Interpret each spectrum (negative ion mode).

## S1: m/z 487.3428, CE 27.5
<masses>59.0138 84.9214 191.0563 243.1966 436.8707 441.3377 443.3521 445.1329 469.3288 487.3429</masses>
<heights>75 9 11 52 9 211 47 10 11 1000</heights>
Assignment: Tentative composition C30H47O5-.
Assigned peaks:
- 59.0138 C2H3O2-
- 243.1966 C14H27O3-
- 441.3377 C29H45O3-
- 443.3521 C29H47O3-
- 487.3429 C30H47O5- (precursor)

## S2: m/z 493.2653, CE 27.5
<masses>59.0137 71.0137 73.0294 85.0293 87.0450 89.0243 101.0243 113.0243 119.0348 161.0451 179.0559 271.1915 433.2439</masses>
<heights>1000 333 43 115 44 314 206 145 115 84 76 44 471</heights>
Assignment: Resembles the [M+HCOO]- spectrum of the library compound (CC(C)CCC1(O)C(=O)C(C)(C)C(OC2OC(CO)C(O)C(O)C2O)C(C)(C)C1O, m/z 479.2498); the precursor differs by +CH2. So [M+HCOO]- of C22H40O9. Likely change: one more CH2 (methylated form or homolog). The scaffold is a hypothesis.
Assigned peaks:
- 59.0137 C2H3O2-
- 71.0137 C3H3O2-
- 73.0294 C3H5O2-
- 85.0293 C4H5O2-
- 87.0450 C4H7O2-
- 89.0243 C3H5O3-
- 101.0243 C4H5O3-
- 113.0243 C5H5O3-
- 119.0348 C4H7O4-
- 161.0451 C6H9O5-
- 179.0559 C6H11O6-
- 271.1915 C15H27O4-
- 433.2439 C21H37O9-

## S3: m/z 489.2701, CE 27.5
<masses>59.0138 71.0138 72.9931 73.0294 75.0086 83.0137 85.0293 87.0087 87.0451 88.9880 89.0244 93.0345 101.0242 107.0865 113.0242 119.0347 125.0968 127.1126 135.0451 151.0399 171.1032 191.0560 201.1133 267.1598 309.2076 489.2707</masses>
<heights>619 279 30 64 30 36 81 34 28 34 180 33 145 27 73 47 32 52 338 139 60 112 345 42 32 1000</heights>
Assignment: Ion C24H41O10-, likely [M-H]- of C24H42O10; structure open.
Assigned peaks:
- 59.0138 C2H3O2-
- 71.0138 C3H3O2-
- 72.9931 C2HO3-
- 73.0294 C3H5O2-
- 75.0086 C2H3O3-
- 83.0137 C4H3O2-
- 85.0293 C4H5O2-
- 87.0087 C3H3O3-
- 87.0451 C4H7O2-
- 88.9880 C2HO4-
- 89.0244 C3H5O3-
- 93.0345 C6H5O-
- 101.0242 C4H5O3-
- 107.0865 C8H11-
- 113.0242 C5H5O3-
- 119.0347 C4H7O4-
- 125.0968 C8H13O-
- 127.1126 C8H15O-
- 135.0451 C8H7O2-
- 151.0399 C8H7O3-
- 171.1032 C9H15O3-
- 191.0560 C7H11O6-
- 201.1133 C10H17O4-
- 267.1598 C15H23O4-
- 309.2076 C18H29O4-
- 489.2707 C24H41O10- (precursor)

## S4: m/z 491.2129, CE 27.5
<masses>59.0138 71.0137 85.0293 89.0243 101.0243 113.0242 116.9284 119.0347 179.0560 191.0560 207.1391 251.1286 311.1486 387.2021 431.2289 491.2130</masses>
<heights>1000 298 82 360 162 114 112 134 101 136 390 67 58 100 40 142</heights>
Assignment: The ion is C22H35O12-.
Assigned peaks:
- 59.0138 C2H3O2-
- 71.0137 C3H3O2-
- 85.0293 C4H5O2-
- 89.0243 C3H5O3-
- 101.0243 C4H5O3-
- 113.0242 C5H5O3-
- 119.0347 C4H7O4-
- 179.0560 C6H11O6-
- 191.0560 C7H11O6-
- 207.1391 C13H19O2-
- 251.1286 C14H19O4-
- 311.1486 C16H23O6-
- 387.2021 C19H31O8-
- 491.2130 C22H35O12- (precursor)

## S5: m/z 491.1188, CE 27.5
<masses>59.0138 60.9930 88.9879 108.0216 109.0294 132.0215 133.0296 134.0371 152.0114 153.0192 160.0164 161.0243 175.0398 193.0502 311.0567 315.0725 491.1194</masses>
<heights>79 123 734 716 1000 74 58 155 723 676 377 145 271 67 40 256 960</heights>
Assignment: The ion is C23H23O12-.
Assigned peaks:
- 59.0138 C2H3O2-
- 60.9930 CHO3-
- 88.9879 C2HO4-
- 108.0216 C6H4O2-•
- 109.0294 C6H5O2-
- 133.0296 C8H5O2-
- 134.0371 C8H6O2-•
- 152.0114 C7H4O4-•
- 153.0192 C7H5O4-
- 161.0243 C9H5O3-
- 175.0398 C10H7O3-
- 193.0502 C10H9O4-
- 311.0567 C17H11O6-
- 315.0725 C13H15O9-
- 491.1194 C23H23O12- (precursor)

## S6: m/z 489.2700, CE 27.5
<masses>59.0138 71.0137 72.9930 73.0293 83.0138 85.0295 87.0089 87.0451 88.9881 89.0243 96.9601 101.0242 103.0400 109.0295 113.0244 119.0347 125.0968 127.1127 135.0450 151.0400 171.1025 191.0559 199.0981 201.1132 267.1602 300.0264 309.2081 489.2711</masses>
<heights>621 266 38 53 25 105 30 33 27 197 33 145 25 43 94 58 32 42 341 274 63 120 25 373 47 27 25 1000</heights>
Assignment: Ion C24H41O10-, likely [M-H]- of C24H42O10; structure open.
Assigned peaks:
- 59.0138 C2H3O2-
- 71.0137 C3H3O2-
- 72.9930 C2HO3-
- 73.0293 C3H5O2-
- 83.0138 C4H3O2-
- 85.0295 C4H5O2-
- 87.0089 C3H3O3-
- 87.0451 C4H7O2-
- 88.9881 C2HO4-
- 89.0243 C3H5O3-
- 101.0242 C4H5O3-
- 103.0400 C4H7O3-
- 109.0295 C6H5O2-
- 113.0244 C5H5O3-
- 119.0347 C4H7O4-
- 125.0968 C8H13O-
- 127.1127 C8H15O-
- 135.0450 C8H7O2-
- 151.0400 C8H7O3-
- 171.1025 C9H15O3-
- 191.0559 C7H11O6-
- 199.0981 C10H15O4-
- 201.1132 C10H17O4-
- 267.1602 C15H23O4-
- 489.2711 C24H41O10- (precursor)

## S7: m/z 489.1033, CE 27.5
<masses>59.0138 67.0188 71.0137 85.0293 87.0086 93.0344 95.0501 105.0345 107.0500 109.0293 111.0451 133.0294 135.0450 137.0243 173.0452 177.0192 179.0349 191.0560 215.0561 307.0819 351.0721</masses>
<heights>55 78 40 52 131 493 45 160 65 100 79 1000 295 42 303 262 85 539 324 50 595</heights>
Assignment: Ion C23H21O12-, likely [M-H]- of C23H22O12; structure open.
Assigned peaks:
- 59.0138 C2H3O2-
- 67.0188 C4H3O-
- 71.0137 C3H3O2-
- 85.0293 C4H5O2-
- 87.0086 C3H3O3-
- 93.0344 C6H5O-
- 95.0501 C6H7O-
- 105.0345 C7H5O-
- 107.0500 C7H7O-
- 109.0293 C6H5O2-
- 111.0451 C6H7O2-
- 133.0294 C8H5O2-
- 135.0450 C8H7O2-
- 137.0243 C7H5O3-
- 173.0452 C7H9O5-
- 177.0192 C9H5O4-
- 179.0349 C9H7O4-
- 191.0560 C7H11O6-
- 215.0561 C9H11O6-
- 307.0819 C15H15O7-
- 351.0721 C16H15O9-

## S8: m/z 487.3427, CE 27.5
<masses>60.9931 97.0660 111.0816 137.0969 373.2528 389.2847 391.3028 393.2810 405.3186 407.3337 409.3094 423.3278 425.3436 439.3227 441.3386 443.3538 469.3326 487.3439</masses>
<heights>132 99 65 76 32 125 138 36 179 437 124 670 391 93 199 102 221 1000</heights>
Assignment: The ion is C30H47O5-.
Assigned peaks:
- 60.9931 CHO3-
- 97.0660 C6H9O-
- 111.0816 C7H11O-
- 137.0969 C9H13O-
- 373.2528 C27H33O-
- 389.2847 C28H37O-
- 409.3094 C28H41O2-
- 423.3278 C29H43O2-
- 425.3436 C29H45O2-
- 439.3227 C29H43O3-
- 441.3386 C29H45O3-
- 443.3538 C29H47O3-
- 469.3326 C30H45O4-
- 487.3439 C30H47O5- (precursor)

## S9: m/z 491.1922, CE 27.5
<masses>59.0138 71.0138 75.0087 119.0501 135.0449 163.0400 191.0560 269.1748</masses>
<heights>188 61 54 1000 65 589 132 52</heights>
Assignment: Ion C25H31O10-, likely [M-H]- of C25H32O10; structure open.
Assigned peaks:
- 59.0138 C2H3O2-
- 71.0138 C3H3O2-
- 75.0087 C2H3O3-
- 119.0501 C8H7O-
- 135.0449 C8H7O2-
- 163.0400 C9H7O3-
- 191.0560 C7H11O6-
- 269.1748 C15H25O4-

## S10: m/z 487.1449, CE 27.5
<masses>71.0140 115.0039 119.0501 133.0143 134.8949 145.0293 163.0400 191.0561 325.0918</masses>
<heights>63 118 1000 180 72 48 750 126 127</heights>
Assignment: Ion C21H27O13-, likely [M-H]- of C21H28O13; structure open. Class: Organooxygen compounds.
Assigned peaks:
- 71.0140 C3H3O2-
- 115.0039 C4H3O4-
- 119.0501 C8H7O-
- 133.0143 C4H5O5-
- 145.0293 C9H5O2-
- 163.0400 C9H7O3-
- 191.0561 C7H11O6-
- 325.0918 C15H17O8-

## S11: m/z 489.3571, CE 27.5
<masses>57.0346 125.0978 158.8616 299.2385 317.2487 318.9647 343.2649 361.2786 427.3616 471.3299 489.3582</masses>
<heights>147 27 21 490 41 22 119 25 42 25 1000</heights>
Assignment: The ion is C30H49O5-.
Assigned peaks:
- 57.0346 C3H5O-
- 125.0978 C8H13O-
- 299.2385 C21H31O-
- 317.2487 C21H33O2-
- 343.2649 C23H35O2-
- 489.3582 C30H49O5- (precursor)

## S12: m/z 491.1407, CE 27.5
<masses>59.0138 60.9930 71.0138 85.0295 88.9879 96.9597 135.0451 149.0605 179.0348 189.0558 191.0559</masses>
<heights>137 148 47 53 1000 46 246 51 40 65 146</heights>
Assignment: The ion is C20H27O14-.
Assigned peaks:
- 59.0138 C2H3O2-
- 60.9930 CHO3-
- 71.0138 C3H3O2-
- 85.0295 C4H5O2-
- 88.9879 C2HO4-
- 135.0451 C8H7O2-
- 149.0605 C9H9O2-
- 179.0348 C9H7O4-
- 189.0558 C11H9O3-
- 191.0559 C7H11O6-

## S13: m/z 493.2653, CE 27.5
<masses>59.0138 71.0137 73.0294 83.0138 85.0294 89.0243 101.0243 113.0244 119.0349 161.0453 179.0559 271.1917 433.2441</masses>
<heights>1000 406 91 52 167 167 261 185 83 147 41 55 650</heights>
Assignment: Level 3: related to the [M+CH3COO]- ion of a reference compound, CC(O)C=CC1C(C)C(OC2OC(CO)C(O)C(O)C2O)C(O)CC1(C)C, with +C2H4O (+44.0262 Da). So [M+CH3COO]- of C21H38O9. The scaffold is a hypothesis. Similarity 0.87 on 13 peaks.
Assigned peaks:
- 59.0138 C2H3O2-
- 71.0137 C3H3O2-
- 73.0294 C3H5O2-
- 83.0138 C4H3O2-
- 85.0294 C4H5O2-
- 89.0243 C3H5O3-
- 101.0243 C4H5O3-
- 113.0244 C5H5O3-
- 161.0453 C6H9O5-
- 271.1917 C15H27O4-
- 433.2441 C21H37O9-

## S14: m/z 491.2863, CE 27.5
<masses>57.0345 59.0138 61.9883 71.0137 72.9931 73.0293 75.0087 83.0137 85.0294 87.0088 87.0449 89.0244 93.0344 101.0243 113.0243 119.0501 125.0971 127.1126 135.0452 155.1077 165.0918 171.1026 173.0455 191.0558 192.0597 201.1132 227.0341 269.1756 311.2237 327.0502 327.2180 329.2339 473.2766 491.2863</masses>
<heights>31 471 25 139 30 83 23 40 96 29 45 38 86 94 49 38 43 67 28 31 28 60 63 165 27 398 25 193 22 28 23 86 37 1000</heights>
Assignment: Ion C24H43O10-, likely [M-H]- of C24H44O10; structure open.
Assigned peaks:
- 57.0345 C3H5O-
- 59.0138 C2H3O2-
- 71.0137 C3H3O2-
- 72.9931 C2HO3-
- 73.0293 C3H5O2-
- 75.0087 C2H3O3-
- 83.0137 C4H3O2-
- 85.0294 C4H5O2-
- 87.0088 C3H3O3-
- 87.0449 C4H7O2-
- 89.0244 C3H5O3-
- 93.0344 C6H5O-
- 101.0243 C4H5O3-
- 113.0243 C5H5O3-
- 119.0501 C8H7O-
- 125.0971 C8H13O-
- 127.1126 C8H15O-
- 135.0452 C8H7O2-
- 155.1077 C9H15O2-
- 165.0918 C10H13O2-
- 171.1026 C9H15O3-
- 173.0455 C7H9O5-
- 191.0558 C7H11O6-
- 201.1132 C10H17O4-
- 227.0341 C13H7O4-
- 269.1756 C15H25O4-
- 327.2180 C18H31O5-
- 329.2339 C18H33O5-
- 473.2766 C24H41O9-
- 491.2863 C24H43O10- (precursor)

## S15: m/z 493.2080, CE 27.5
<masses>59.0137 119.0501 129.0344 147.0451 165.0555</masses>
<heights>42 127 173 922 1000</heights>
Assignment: The ion is C25H33O10-.
Assigned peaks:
- 59.0137 C2H3O2-
- 119.0501 C8H7O-
- 129.0344 C9H5O-
- 147.0451 C9H7O2-
- 165.0555 C9H9O3-

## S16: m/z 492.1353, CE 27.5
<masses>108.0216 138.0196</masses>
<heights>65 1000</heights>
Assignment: Tentative composition C19H26NO14-.
Assigned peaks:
- 138.0196 C6H4NO3-

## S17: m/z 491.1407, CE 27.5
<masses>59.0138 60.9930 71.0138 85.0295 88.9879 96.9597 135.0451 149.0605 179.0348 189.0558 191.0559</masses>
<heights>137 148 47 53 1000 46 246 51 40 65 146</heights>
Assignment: The ion is C20H27O14-.
Assigned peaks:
- 59.0138 C2H3O2-
- 60.9930 CHO3-
- 71.0138 C3H3O2-
- 85.0295 C4H5O2-
- 88.9879 C2HO4-
- 135.0451 C8H7O2-
- 149.0605 C9H9O2-
- 179.0348 C9H7O4-
- 189.0558 C11H9O3-
- 191.0559 C7H11O6-

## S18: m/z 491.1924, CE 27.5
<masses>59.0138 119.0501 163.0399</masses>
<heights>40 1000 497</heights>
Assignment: Ion C25H31O10-, likely [M-H]- of C25H32O10; structure open.
Assigned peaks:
- 59.0138 C2H3O2-
- 119.0501 C8H7O-
- 163.0399 C9H7O3-

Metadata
Source given for the study: Nerium oleander
Acquired on: Q Exactive
Dataset: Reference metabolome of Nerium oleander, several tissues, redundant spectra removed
